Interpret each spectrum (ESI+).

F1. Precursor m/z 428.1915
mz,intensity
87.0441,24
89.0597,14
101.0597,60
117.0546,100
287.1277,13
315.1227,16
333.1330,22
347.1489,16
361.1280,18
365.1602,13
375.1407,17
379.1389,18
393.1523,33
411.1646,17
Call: C20H30NO9+; most likely C20H26O9 as [M+NH4]+. No structure assigned. Eluted at 5.9 min.
Peak assignments: m/z 411.1646 C20H27O9+ (NH3 lost) | m/z 379.1389 C19H23O8+ (CH7NO lost) | m/z 365.1602 C19H25O7+ (CH5NO2 lost) | m/z 361.1280 C19H21O7+ (CH9NO2 lost) | m/z 347.1489 C19H23O6+ (CH7NO3 lost) | m/z 333.1330 C18H21O6+ (C2H9NO3 lost) | m/z 315.1227 C18H19O5+ (C2H11NO4 lost) | m/z 287.1277 C17H19O4+ (C3H11NO5 lost) | m/z 117.0546 C5H9O3+ | m/z 101.0597 C5H9O2+ | m/z 89.0597 C4H9O2+ | m/z 87.0441 C4H7O2+

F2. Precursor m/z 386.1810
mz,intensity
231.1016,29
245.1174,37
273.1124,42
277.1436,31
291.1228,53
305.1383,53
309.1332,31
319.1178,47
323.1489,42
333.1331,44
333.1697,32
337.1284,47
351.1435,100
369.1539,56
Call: C18H28NO8+; most likely C18H24O8 as [M+NH4]+. No structure assigned. Eluted at 6.0 min.
Peak assignments: m/z 369.1539 C18H25O8+ (NH3 lost) | m/z 351.1435 C18H23O7+ (H2O + NH3 lost) | m/z 337.1284 C17H21O7+ (CH7NO lost) | m/z 333.1331 C18H21O6+ (2 H2O + NH3 lost) | m/z 323.1489 C17H23O6+ (CH5NO2 lost) | m/z 319.1178 C17H19O6+ (CH9NO2 lost) | m/z 309.1332 C16H21O6+ (C2H7NO2 lost) | m/z 305.1383 C17H21O5+ (CH7NO3 lost) | m/z 291.1228 C16H19O5+ (C2H9NO3 lost) | m/z 277.1436 C16H21O4+ (C2H7NO4 lost) | m/z 273.1124 C16H17O4+ (C2H11NO4 lost) | m/z 245.1174 C15H17O3+ (C3H11NO5 lost)

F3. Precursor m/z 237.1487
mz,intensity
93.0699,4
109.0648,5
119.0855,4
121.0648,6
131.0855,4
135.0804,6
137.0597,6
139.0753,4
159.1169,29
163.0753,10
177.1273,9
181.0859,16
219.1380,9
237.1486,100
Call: Ion formula C14H21O3+; adduct and structure open. Eluted at 6.2 min.
Peak assignments: m/z 237.1486 precursor | m/z 219.1380 C14H19O2+ (H2O lost) | m/z 181.0859 C10H13O3+ (C4H8 lost) | m/z 177.1273 C12H17O+ (C2H4O2 lost) | m/z 163.0753 C10H11O2+ (C4H10O lost) | m/z 159.1169 C12H15+ (C2H6O3 lost) | m/z 139.0753 C8H11O2+ (C6H10O lost) | m/z 137.0597 C8H9O2+ (C6H12O lost) | m/z 135.0804 C9H11O+ (C5H10O2 lost) | m/z 131.0855 C10H11+ (C4H10O3 lost) | m/z 121.0648 C8H9O+ (C6H12O2 lost) | m/z 119.0855 C9H11+ (C5H10O3 lost) | m/z 109.0648 C7H9O+ (C7H12O2 lost) | m/z 93.0699 C7H9+ (C7H12O3 lost)

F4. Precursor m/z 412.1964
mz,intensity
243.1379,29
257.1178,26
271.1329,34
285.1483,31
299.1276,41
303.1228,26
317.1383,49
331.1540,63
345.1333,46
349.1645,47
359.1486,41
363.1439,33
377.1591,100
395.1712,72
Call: C20H30NO8+; most likely C20H26O8 as [M+NH4]+. No structure assigned. Eluted at 6.2 min.
Peak assignments: m/z 395.1712 C20H27O8+ (NH3 lost) | m/z 377.1591 C20H25O7+ (H2O + NH3 lost) | m/z 363.1439 C19H23O7+ (CH7NO lost) | m/z 359.1486 C20H23O6+ (2 H2O + NH3 lost) | m/z 349.1645 C19H25O6+ (CH5NO2 lost) | m/z 345.1333 C19H21O6+ (CH9NO2 lost) | m/z 331.1540 C19H23O5+ (CH7NO3 lost) | m/z 317.1383 C18H21O5+ (C2H9NO3 lost) | m/z 303.1228 C17H19O5+ (C3H11NO3 lost) | m/z 299.1276 C18H19O4+ (C2H11NO4 lost) | m/z 285.1483 C18H21O3+ (C2H9NO5 lost) | m/z 271.1329 C17H19O3+ (C3H11NO5 lost) | m/z 243.1379 C16H19O2+ (C4H11NO6 lost)

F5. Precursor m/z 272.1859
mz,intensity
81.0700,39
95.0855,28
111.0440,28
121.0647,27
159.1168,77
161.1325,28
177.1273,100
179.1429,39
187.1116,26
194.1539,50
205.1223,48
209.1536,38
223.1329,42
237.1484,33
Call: Ion formula C14H26NO4+; adduct and structure open. Eluted at 6.2 min.
Peak assignments: m/z 237.1484 C14H21O3+ (H2O + NH3 lost) | m/z 223.1329 C13H19O3+ (CH7NO lost) | m/z 209.1536 C13H21O2+ (CH5NO2 lost) | m/z 205.1223 C13H17O2+ (CH9NO2 lost) | m/z 194.1539 C12H20NO+ (C2H6O3 lost) | m/z 187.1116 C13H15O+ (CH11NO3 lost) | m/z 179.1429 C12H19O+ (C2H7NO3 lost) | m/z 177.1273 C12H17O+ (C2H9NO3 lost) | m/z 161.1325 C12H17+ (C2H9NO4 lost) | m/z 159.1168 C12H15+ (C2H11NO4 lost) | m/z 121.0647 C8H9O+ (C6H17NO3 lost) | m/z 111.0440 C6H7O2+ (C8H19NO2 lost) | m/z 95.0855 C7H11+ (C7H15NO4 lost) | m/z 81.0700 C6H9+ (C8H17NO4 lost)

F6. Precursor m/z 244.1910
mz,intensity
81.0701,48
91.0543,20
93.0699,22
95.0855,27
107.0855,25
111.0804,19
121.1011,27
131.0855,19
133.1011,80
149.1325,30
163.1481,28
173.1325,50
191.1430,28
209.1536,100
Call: C13H26NO3+; most likely C13H22O3 as [M+NH4]+. No structure assigned. Eluted at 6.3 min.
Structure candidates for C13H22O3 [M+NH4]+, most likely first: tridecane-2,7,12-trione, CC(=O)CCCCC(=O)CCCCC(C)=O: 28% | something else: 72%
Peak assignments: m/z 209.1536 C13H21O2+ (H2O + NH3 lost) | m/z 191.1430 C13H19O+ (2 H2O + NH3 lost) | m/z 173.1325 C13H17+ (H9NO3 lost) | m/z 163.1481 C12H19+ (CH7NO3 lost) | m/z 149.1325 C11H17+ (C2H9NO3 lost) | m/z 133.1011 C10H13+ (C3H13NO3 lost) | m/z 131.0855 C10H11+ (C3H15NO3 lost) | m/z 121.1011 C9H13+ (C4H13NO3 lost) | m/z 111.0804 C7H11O+ (C6H15NO2 lost) | m/z 107.0855 C8H11+ (C5H15NO3 lost) | m/z 95.0855 C7H11+ (C6H15NO3 lost) | m/z 93.0699 C7H9+ (C6H17NO3 lost) | m/z 91.0543 C7H7+ (C6H19NO3 lost) | m/z 81.0701 C6H9+ (C7H17NO3 lost)

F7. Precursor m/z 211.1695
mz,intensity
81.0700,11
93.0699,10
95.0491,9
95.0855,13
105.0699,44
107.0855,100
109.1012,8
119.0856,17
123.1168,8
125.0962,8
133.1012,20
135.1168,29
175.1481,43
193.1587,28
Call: C13H23O2+; most likely C13H22O2 as [M+H]+. No structure assigned. Eluted at 6.3 min.
Structure candidates for C13H22O2 [M+H]+, most likely first: CC(=O)CCC=C(C)CCC(=O)C(C)C (in silico): 9% | C=C1CCC(O)C(C)(C)C1CCC(C)=O: 7% | 4-(4-hydroxy-2,6,6-trimethylcyclohexen-1-yl)butan-2-one, CC(=O)CCC1=C(C)CC(O)CC1(C)C: 4% | something else: 80%
Peak assignments: m/z 193.1587 C13H21O+ (H2O lost) | m/z 175.1481 C13H19+ (2 H2O lost) | m/z 135.1168 C10H15+ (C3H8O2 lost) | m/z 133.1012 C10H13+ (C3H10O2 lost) | m/z 125.0962 C8H13O+ (C5H10O lost) | m/z 123.1168 C9H15+ (C4H8O2 lost) | m/z 109.1012 C8H13+ (C5H10O2 lost) | m/z 107.0855 C8H11+ (C5H12O2 lost) | m/z 105.0699 C8H9+ (C5H14O2 lost) | m/z 95.0855 C7H11+ (C6H12O2 lost) | m/z 95.0491 C6H7O+ (C7H16O lost) | m/z 93.0699 C7H9+ (C6H14O2 lost) | m/z 81.0700 C6H9+ (C7H14O2 lost)

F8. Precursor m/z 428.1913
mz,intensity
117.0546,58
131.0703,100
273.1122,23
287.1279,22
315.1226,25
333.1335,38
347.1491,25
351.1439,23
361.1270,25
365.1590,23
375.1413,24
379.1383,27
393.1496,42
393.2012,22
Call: C20H30NO9+; most likely C20H26O9 as [M+NH4]+. No structure assigned. Eluted at 6.3 min.
Peak assignments: m/z 379.1383 C19H23O8+ (CH7NO lost) | m/z 365.1590 C19H25O7+ (CH5NO2 lost) | m/z 361.1270 C19H21O7+ (CH9NO2 lost) | m/z 351.1439 C18H23O7+ (C2H7NO2 lost) | m/z 347.1491 C19H23O6+ (CH7NO3 lost) | m/z 333.1335 C18H21O6+ (C2H9NO3 lost) | m/z 315.1226 C18H19O5+ (C2H11NO4 lost) | m/z 287.1279 C17H19O4+ (C3H11NO5 lost) | m/z 131.0703 C6H11O3+ | m/z 117.0546 C5H9O3+

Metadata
Source given for the study: environmental samples
Instrument: Q Exactive
Preparation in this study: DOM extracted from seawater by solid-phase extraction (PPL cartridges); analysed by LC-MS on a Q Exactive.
Sample metadata: extract: solid-phase extraction (PPL); method: Q Exactive LC-MS; material: coral reef seawater dissolved organic matter; setting: coral reef
Dataset: DOM - Curacao Coral Reef
Keywords: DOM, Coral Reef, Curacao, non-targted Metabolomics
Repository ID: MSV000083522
